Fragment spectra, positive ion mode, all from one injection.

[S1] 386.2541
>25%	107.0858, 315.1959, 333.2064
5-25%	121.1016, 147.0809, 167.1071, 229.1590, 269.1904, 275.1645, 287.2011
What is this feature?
C20H36NO6+; most likely C20H32O6 as [M+NH4]+. No structure assigned. (p = 0.98). RT 3.1 min.
Assigned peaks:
  m/z 107.0858 C8H11+
  m/z 121.1016 C9H13+
  m/z 147.0809 C10H11O+
  m/z 167.1071 C10H15O2+
  m/z 269.1904 C19H25O+ (loss of CH11NO5)
  m/z 275.1645 C17H23O3+ (loss of C3H13NO3)
  m/z 287.2011 C19H27O2+ (loss of CH9NO4)
  m/z 315.1959 C20H27O3+ (loss of H9NO3)
  m/z 333.2064 C20H29O4+ (loss of 2 H2O + NH3)

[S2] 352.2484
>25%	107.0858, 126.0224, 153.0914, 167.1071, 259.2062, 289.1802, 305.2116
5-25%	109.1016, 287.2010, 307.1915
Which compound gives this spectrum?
C20H34NO4+; most likely C20H30O4 as [M+NH4]+. No structure assigned. (p = 0.93). RT 3.1 min.
Ranked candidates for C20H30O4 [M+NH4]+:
  9,13-Epidioxy-8(14)-abieten-18-oic acid, CC(C)C12C=C3CCC4C(C)(C(=O)O)CCCC4(C)C3(CC1)OO2 0.11
  none of these 0.89
Assigned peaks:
  m/z 107.0858 C8H11+
  m/z 109.1016 C8H13+
  m/z 153.0914 C9H13O2+ (loss of C11H21NO2)
  m/z 167.1071 C10H15O2+ (loss of C10H19NO2)
  m/z 259.2062 C18H27O+ (loss of C2H7NO3)
  m/z 287.2010 C19H27O2+ (loss of CH7NO2)
  m/z 289.1802 C18H25O3+ (loss of C2H9NO)
  m/z 305.2116 C19H29O3+ (loss of CH5NO)
  m/z 307.1915 C18H27O4+ (loss of C2H7N)

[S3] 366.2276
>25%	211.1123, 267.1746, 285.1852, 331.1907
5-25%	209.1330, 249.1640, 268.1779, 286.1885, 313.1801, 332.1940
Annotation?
C20H32NO5+; most likely C20H28O5 as [M+NH4]+. No structure assigned. Likely class: Prenol lipids. (p = 0.95). RT 3.2 min.
Assigned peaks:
  m/z 249.1640 C19H21+ (loss of CH11NO5)
  m/z 267.1746 C19H23O+ (loss of CH9NO4)
  m/z 285.1852 C19H25O2+ (loss of CH7NO3)
  m/z 313.1801 C20H25O3+ (loss of 2 H2O + NH3)
  m/z 331.1907 C20H27O4+ (loss of H2O + NH3)

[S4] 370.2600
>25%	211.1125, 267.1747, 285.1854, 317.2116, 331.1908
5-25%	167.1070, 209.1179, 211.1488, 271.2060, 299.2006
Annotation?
C20H36NO5+; most likely C20H32O5 as [M+NH4]+. No structure assigned. (p = 0.91). RT 3.2 min.
Assigned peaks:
  m/z 167.1070 C10H15O2+
  m/z 209.1179 C12H17O3+ (loss of C8H19NO2)
  m/z 267.1747 C19H23O+ (loss of CH13NO4)
  m/z 271.2060 C19H27O+ (loss of CH9NO4)
  m/z 285.1854 C19H25O2+ (loss of CH11NO3)
  m/z 299.2006 C20H27O2+ (loss of H9NO3)
  m/z 317.2116 C20H29O3+ (loss of 2 H2O + NH3)

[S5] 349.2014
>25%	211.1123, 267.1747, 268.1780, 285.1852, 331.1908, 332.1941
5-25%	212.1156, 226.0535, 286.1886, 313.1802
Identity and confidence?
C20H29O5+; most likely C20H28O5 as [M+H]+. No structure assigned. (p = 0.98). RT 3.2 min.
Assigned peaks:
  m/z 267.1747 C19H23O+ (loss of CH6O4)
  m/z 285.1852 C19H25O2+ (loss of CH2O2 + H2O)
  m/z 313.1802 C20H25O3+ (loss of 2 H2O)
  m/z 331.1908 C20H27O4+ (loss of H2O)

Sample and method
Source: Mus musculus
Mass spectrometer: Q-Exactive
Genotype: Apoe knockout
Material: feces
Project: ApoEKO IHC mousegut
